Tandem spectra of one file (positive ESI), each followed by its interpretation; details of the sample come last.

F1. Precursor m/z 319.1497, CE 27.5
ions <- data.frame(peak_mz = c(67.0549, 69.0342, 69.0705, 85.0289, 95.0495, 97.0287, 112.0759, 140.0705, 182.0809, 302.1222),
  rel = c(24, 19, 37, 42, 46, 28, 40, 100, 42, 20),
  assignment = c("C5H7+", "C4H5O+", "C5H9+", "C4H5O2+", "C6H7O+", "C5H5O2+", "C6H10NO+", "C7H10NO2+", "C9H12NO3+", NA))
Assignment: Composition C13H23N2O7+; not identified further.

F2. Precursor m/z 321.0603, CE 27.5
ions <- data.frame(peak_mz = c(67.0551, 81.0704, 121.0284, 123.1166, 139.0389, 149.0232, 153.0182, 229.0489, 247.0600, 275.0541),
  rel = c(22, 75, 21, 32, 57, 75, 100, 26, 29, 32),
  assignment = c("C5H7+", NA, "C7H5O2+", NA, "C7H7O3+", "C8H5O3+", "C7H5O4+", "C13H9O4+ loss of C2H4O4", "C13H11O5+ loss of C2H2O3", "C14H11O6+ loss of CH2O2"))
Assignment: Formula C15H12O8 ([M+H]+), rings plus double bonds: 10. No structure assigned.

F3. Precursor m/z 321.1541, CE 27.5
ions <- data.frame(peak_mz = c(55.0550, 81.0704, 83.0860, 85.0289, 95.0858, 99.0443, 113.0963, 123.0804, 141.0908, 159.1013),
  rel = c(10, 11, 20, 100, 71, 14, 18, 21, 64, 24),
  assignment = c("C4H7+", "C6H9+", "C6H11+", "C4H5O2+", "C7H11+", "C5H7O2+", "C7H13O+", "C8H11O+", "C8H13O2+", "C8H15O3+"))
Assignment: Composition C14H25O8+; not identified further.

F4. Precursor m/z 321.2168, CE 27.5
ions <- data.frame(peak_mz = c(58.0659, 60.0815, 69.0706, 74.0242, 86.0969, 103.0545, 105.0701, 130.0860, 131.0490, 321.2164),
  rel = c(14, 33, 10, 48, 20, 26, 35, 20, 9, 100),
  assignment = c("C3H8N+", "C3H10N+", "C5H9+", "C2H4NO2+", "C5H12N+", "C8H7+", "C8H9+", "C6H12NO2+", "C9H7O+", "C18H29N2O3+ precursor"))
Assignment: Best ion formula, uncertain: C18H29N2O3+.
Structure candidates for C18H29N2O3 [M]+, most likely first: CC(C)CC(NC(=O)C(Cc1ccccc1)[N+](C)(C)C)C(=O)O (in silico) (0.11); not listed (0.89)

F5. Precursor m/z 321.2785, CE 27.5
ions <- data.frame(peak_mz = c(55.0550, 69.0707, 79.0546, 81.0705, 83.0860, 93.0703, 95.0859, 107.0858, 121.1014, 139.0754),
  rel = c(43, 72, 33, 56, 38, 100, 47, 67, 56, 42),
  assignment = c("C4H7+", "C5H9+", "C6H7+", "C6H9+", "C6H11+", "C7H9+", "C7H11+", "C8H11+", "C9H13+", "C8H11O2+"))
Assignment: Composition C21H37O2+; not identified further.

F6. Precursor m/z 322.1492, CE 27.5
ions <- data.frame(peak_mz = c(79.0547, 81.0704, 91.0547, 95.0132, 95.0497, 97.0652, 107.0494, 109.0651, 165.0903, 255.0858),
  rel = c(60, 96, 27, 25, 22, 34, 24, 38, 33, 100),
  assignment = c("C6H7+", "C6H9+", "C7H7+", "C5H3O2+", "C6H7O+", "C6H9O+", "C7H7O+", "C7H9O+", "C10H13O2+", "C12H15O6+ loss of CH9NO2"))
Assignment: Ion C13H24NO8+, likely [M+NH4]+ of C13H20O8; structure open.

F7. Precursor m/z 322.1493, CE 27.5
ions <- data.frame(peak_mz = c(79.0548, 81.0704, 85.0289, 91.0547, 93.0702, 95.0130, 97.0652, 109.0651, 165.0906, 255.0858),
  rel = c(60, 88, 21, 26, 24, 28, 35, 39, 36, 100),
  assignment = c("C6H7+", "C6H9+", "C4H5O2+", "C7H7+", "C7H9+", "C5H3O2+", "C6H9O+", "C7H9O+", "C10H13O2+", "C12H15O6+ loss of CH9NO2"))
Assignment: Ion C13H24NO8+, likely [M+NH4]+ of C13H20O8; structure open.

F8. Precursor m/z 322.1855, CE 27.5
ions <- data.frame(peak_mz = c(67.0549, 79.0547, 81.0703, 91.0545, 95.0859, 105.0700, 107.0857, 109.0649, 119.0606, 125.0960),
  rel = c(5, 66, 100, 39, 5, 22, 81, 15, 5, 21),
  assignment = c("C5H7+", "C6H7+", "C6H9+", "C7H7+", "C7H11+", "C8H9+", "C8H11+", "C7H9O+", NA, "C8H13O+"))
Assignment: Ion C14H28NO7+, likely [M+NH4]+ of C14H24O7; structure open.

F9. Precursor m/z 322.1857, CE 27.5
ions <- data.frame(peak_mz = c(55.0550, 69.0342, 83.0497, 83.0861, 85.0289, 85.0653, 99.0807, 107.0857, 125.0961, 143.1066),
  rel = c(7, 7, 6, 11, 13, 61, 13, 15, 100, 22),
  assignment = c("C4H7+", "C4H5O+", "C5H7O+", "C6H11+", "C4H5O2+", "C5H9O+", "C6H11O+", "C8H11+", "C8H13O+", "C8H15O2+"))
Assignment: Ion C14H28NO7+, likely [M+NH4]+ of C14H24O7; structure open.

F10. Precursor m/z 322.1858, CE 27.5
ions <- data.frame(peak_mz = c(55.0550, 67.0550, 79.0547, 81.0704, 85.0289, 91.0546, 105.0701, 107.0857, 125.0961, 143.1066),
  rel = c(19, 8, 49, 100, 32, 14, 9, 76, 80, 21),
  assignment = c("C4H7+", "C5H7+", "C6H7+", "C6H9+", "C4H5O2+", "C7H7+", "C8H9+", "C8H11+", "C8H13O+", "C8H15O2+"))
Assignment: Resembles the [M+NH4]+ spectrum of 2-(hydroxymethyl)-6-(6-hydroxy-6-methyl-3-propan-2-ylcyclohex-3-en-1-yl)oxyoxane-3,4,5-triol (CC(C)C1=CCC(C)(O)C(OC2OC(CO)C(O)C(O)C2O)C1, m/z 350.2173); the precursor differs by -C2H4. 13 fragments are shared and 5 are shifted. Formula C14H24O7, [M+NH4]+. The formula is firmer than the structure.

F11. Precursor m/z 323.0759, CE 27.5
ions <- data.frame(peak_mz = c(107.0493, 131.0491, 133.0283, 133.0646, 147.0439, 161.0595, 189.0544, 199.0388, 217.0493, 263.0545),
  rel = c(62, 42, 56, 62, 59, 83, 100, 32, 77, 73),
  assignment = c("C7H7O+", "C9H7O+", "C8H5O2+", "C9H9O+", "C9H7O2+", "C10H9O2+", "C11H9O3+", "C12H7O3+", "C12H9O4+", "C13H11O6+ loss of C2H4O2"))
Assignment: Ion C15H15O8+, likely [M+H]+ of C15H14O8; structure open.
Structure candidates for C15H14O8 [M+H]+, most likely first: O=C1CC(c2ccc(O)cc2)C2(O1)C(=O)OC1C(O)COC12O (0.38); O=C1OC(CO)(C(=O)C=Cc2ccccc2O)C(=O)OC1CO (0.03); not listed (0.59)

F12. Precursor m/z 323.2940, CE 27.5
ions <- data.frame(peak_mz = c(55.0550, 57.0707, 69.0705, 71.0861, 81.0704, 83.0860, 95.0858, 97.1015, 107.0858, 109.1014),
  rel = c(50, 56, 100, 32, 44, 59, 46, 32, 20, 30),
  assignment = c("C4H7+", "C4H9+", "C5H9+", "C5H11+", "C6H9+", "C6H11+", "C7H11+", "C7H13+", "C8H11+", "C8H13+"))
Assignment: Composition C21H39O2+; not identified further. Class: Fatty Acyls.

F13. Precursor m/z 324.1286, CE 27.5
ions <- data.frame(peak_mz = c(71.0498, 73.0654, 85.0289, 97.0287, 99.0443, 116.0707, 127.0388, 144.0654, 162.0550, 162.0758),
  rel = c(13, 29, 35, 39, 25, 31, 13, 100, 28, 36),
  assignment = c("C4H7O+", "C4H9O+", "C4H5O2+", "C5H5O2+", "C5H7O2+", "C5H10NO2+", "C6H7O3+", "C6H10NO3+", "C9H8NO2+", "C6H12NO4+"))
Assignment: Ion C12H22NO9+, likely [M+H]+ of C12H21NO9; structure open.

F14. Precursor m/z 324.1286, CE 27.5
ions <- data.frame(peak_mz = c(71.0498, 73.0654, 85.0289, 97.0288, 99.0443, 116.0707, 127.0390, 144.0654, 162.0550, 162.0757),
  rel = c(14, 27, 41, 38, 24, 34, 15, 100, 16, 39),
  assignment = c("C4H7O+", "C4H9O+", "C4H5O2+", "C5H5O2+", "C5H7O2+", "C5H10NO2+", "C6H7O3+", "C6H10NO3+", "C9H8NO2+", "C6H12NO4+"))
Assignment: Composition C12H22NO9+; not identified further.

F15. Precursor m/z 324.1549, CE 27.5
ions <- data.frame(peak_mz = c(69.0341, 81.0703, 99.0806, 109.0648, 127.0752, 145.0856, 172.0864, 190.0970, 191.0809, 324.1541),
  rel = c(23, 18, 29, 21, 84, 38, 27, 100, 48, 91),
  assignment = c("C4H5O+", "C6H9+", "C6H11O+", "C7H9O+", "C7H11O2+", "C7H13O3+", "C10H10N3+", "C10H12N3O+", "C10H11N2O2+", "C15H22N3O5+ precursor"))
Assignment: Ion C15H22N3O5+, likely [M+H]+ of C15H21N3O5; structure open.

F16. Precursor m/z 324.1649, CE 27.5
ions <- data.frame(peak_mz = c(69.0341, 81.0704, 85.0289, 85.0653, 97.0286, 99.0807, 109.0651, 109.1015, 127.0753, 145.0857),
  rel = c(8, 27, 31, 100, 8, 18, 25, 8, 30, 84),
  assignment = c("C4H5O+", "C6H9+", "C4H5O2+", "C5H9O+", "C5H5O2+", "C6H11O+", "C7H9O+", "C8H13+", "C7H11O2+", "C7H13O3+"))
Assignment: Ion C13H26NO8+, likely [M+NH4]+ of C13H22O8; structure open.

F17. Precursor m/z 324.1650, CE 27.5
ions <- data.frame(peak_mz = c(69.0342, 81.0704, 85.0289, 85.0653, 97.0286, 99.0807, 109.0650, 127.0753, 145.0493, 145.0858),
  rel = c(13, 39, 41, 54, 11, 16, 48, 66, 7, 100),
  assignment = c("C4H5O+", "C6H9+", "C4H5O2+", "C5H9O+", "C5H5O2+", "C6H11O+", "C7H9O+", "C7H11O2+", "C6H9O4+", "C7H13O3+"))
Assignment: Ion C13H26NO8+, likely [M+NH4]+ of C13H22O8; structure open.

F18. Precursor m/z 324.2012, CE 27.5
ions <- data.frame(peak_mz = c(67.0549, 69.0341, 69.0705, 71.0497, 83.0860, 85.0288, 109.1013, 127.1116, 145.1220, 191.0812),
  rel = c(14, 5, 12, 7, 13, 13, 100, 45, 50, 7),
  assignment = c("C5H7+", "C4H5O+", "C5H9+", NA, "C6H11+", "C4H5O2+", "C8H13+", "C8H15O+", "C8H17O2+", NA))
Assignment: Level 3: related to the [M+NH4]+ ion of 2-(hydroxymethyl)-6-(6-hydroxy-6-methyl-3-propan-2-ylcyclohex-3-en-1-yl)oxyoxane-3,4,5-triol, CC(C)C1=CCC(C)(O)C(OC2OC(CO)C(O)C(O)C2O)C1, with -C2H2 (-26.0157 Da). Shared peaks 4, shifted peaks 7. Formula C14H26O7, [M+NH4]+. The link is tentative.

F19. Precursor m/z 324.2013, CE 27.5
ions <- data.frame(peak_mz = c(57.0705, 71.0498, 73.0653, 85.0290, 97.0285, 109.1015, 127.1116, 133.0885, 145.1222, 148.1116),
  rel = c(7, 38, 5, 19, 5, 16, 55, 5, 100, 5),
  assignment = c("C4H9+", "C4H7O+", "C4H9O+", "C4H5O2+", "C5H5O2+", "C8H13+", "C8H15O+", NA, "C8H17O2+", NA))
Assignment: Ion C14H30NO7+, likely [M+NH4]+ of C14H26O7; structure open.
Structure candidates for C14H26O7 [M+NH4]+, most likely first: CC(C)C(=O)CCCCOC1OC(CO)C(O)C(O)C1O (0.24); CCCC(=O)CCCCOC1OC(CO)C(O)C(O)C1O (0.04); not listed (0.72)

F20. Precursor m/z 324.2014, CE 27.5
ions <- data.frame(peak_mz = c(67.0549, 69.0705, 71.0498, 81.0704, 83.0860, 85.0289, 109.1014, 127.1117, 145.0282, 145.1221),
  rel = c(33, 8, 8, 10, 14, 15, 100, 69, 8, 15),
  assignment = c("C5H7+", "C5H9+", NA, "C6H9+", "C6H11+", "C4H5O2+", "C8H13+", "C8H15O+", NA, "C8H17O2+"))
Assignment: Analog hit: 2-(hydroxymethyl)-6-(6-hydroxy-6-methyl-3-propan-2-ylcyclohex-3-en-1-yl)oxyoxane-3,4,5-triol | CC(C)C1=CCC(C)(O)C(OC2OC(CO)C(O)C(O)C2O)C1 | [M+NH4]+ | delta -26.0157 | -C2H2. (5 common, 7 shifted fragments) Likely C14H26O7, observed as [M+NH4]+. Treat the relationship as a lead only.

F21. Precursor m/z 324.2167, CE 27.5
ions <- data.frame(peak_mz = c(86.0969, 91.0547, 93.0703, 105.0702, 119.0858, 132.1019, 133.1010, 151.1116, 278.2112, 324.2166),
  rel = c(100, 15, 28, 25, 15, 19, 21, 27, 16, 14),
  assignment = c("C5H12N+", "C7H7+", "C7H9+", "C8H9+", "C9H11+", "C6H14NO2+", "C10H13+", "C10H15O+", "C17H28NO2+ loss of CH2O2", "C18H30NO4+ precursor"))
Assignment: [M+H]+, C18H29NO4, CCC=CCC1C(=O)CCC1CC(=O)NC(C(=O)O)C(C)CC, JA-L-Ile [level 2] A positional isomer or stereoisomer could give the same spectrum.

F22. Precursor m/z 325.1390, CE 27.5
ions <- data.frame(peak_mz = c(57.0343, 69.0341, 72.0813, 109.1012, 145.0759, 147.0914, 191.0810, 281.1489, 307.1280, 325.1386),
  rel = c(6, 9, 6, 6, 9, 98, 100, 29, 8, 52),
  assignment = c("C3H5O+", "C4H5O+", "C4H10N+", "C8H13+", "C9H9N2+", "C9H11N2+", "C10H11N2O2+", "C14H21N2O4+ loss of CO2", "C15H19N2O5+ loss of H2O", "C15H21N2O6+ precursor"))
Assignment: Ion C15H21N2O6+, likely [M+H]+ of C15H20N2O6; structure open.
Structure candidates for C15H20N2O6 [M+H]+, most likely first: Quinoxalinedione + 2Methyl +, Cc1cc2[nH]c(=O)c(=O)n(CC(O)C(O)C(O)CO)c2cc1C (0.20); Cc1cc2nc(C(=O)O)n(CC(O)C(O)C(O)CO)c2cc1C (in silico) (0.16); not listed (0.64)

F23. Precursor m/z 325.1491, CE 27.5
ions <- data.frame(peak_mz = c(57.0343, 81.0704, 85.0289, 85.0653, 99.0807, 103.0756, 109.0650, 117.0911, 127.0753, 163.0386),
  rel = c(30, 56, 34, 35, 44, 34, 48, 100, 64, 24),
  assignment = c("C3H5O+", "C6H9+", "C4H5O2+", "C5H9O+", "C6H11O+", "C5H11O2+", "C7H9O+", "C6H13O2+", "C7H11O2+", "C9H7O3+"))
Assignment: Ion C13H25O9+, likely [M+H]+ of C13H24O9; structure open.

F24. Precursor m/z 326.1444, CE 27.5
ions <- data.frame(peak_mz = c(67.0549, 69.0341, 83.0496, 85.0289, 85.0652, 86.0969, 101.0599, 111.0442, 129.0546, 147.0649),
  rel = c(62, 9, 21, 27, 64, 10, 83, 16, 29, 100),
  assignment = c("C5H7+", "C4H5O+", "C5H7O+", "C4H5O2+", "C5H9O+", NA, "C5H9O2+", "C6H7O2+", "C6H9O3+", "C6H11O4+"))
Assignment: Ion C12H24NO9+, likely [M+NH4]+ of C12H20O9; structure open.

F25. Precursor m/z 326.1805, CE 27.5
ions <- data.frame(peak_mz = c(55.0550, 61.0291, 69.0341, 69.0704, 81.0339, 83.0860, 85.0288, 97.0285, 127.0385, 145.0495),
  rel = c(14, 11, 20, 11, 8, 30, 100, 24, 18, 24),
  assignment = c("C4H7+", "C2H5O2+", "C4H5O+", "C5H9+", "C5H5O+", "C6H11+", "C4H5O2+", "C5H5O2+", "C6H7O3+", "C6H9O4+"))
Assignment: Ion C13H28NO8+, likely [M+NH4]+ of C13H24O8; structure open. Class: Fatty Acyls.

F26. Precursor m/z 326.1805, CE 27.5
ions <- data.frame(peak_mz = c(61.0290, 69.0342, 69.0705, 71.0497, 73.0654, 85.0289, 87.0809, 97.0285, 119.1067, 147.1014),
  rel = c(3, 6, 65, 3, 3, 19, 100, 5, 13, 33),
  assignment = c(NA, "C4H5O+", "C5H9+", NA, NA, "C4H5O2+", "C5H11O+", "C5H5O2+", "C6H15O2+", "C7H15O3+"))
Assignment: Ion C13H28NO8+, likely [M+NH4]+ of C13H24O8; structure open.

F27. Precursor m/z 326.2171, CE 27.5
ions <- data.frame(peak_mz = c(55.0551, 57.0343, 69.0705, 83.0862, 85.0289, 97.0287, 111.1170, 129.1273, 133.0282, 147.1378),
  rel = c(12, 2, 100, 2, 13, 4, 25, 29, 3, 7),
  assignment = c("C4H7+", NA, "C5H9+", NA, "C4H5O2+", "C5H5O2+", "C8H15+", "C8H17O+", NA, "C8H19O2+"))
Assignment: Ion C14H32NO7+, likely [M+NH4]+ of C14H28O7; structure open. Class: Fatty Acyls.

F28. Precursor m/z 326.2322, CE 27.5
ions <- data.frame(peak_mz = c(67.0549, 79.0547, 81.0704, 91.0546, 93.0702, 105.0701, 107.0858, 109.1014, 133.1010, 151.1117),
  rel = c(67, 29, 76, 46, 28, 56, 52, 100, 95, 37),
  assignment = c("C5H7+", "C6H7+", "C6H9+", "C7H7+", "C7H9+", "C8H9+", "C8H11+", "C8H13+", "C10H13+", "C10H15O+"))
Assignment: Ion C18H32NO4+, likely [M+NH4]+ of C18H28O4; structure open.

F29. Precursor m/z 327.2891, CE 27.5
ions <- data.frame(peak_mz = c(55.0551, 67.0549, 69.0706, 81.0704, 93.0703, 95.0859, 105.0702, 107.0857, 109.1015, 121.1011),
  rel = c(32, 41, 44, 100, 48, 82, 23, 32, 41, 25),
  assignment = c("C4H7+", "C5H7+", "C5H9+", "C6H9+", "C7H9+", "C7H11+", "C8H9+", "C8H11+", "C8H13+", "C9H13+"))
Assignment: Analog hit: FA 18:2;O | [M+H]+ | delta +30.0470 | +C2H6. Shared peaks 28, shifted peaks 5. Ion C20H39O3+, neutral C20H38O3. The formula is firmer than the structure.

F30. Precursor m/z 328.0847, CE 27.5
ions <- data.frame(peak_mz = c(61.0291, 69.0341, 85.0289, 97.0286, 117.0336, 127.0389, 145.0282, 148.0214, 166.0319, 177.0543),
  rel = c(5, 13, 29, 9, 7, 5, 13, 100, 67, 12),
  assignment = c("C2H5O2+", "C4H5O+", "C4H5O2+", "C5H5O2+", "C8H5O+", "C6H7O3+", "C9H5O2+", "C8H6NS+", "C8H8NOS+", "C10H9O3+"))
Assignment: Ion C14H18NO6S+, likely [M+H]+ of C14H17NO6S; structure open.
Structure candidates for C14H17NO6S [M+H]+, most likely first: OCC1OC(OCc2nc3ccccc3s2)C(O)C(O)C1O (in silico) (0.20); not listed (0.80)

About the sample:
Source given for the study: Cercis glabra
MS platform: Q Exactive
Project: Reference metabolome of Cercis glabra, several tissues, redundant spectra removed
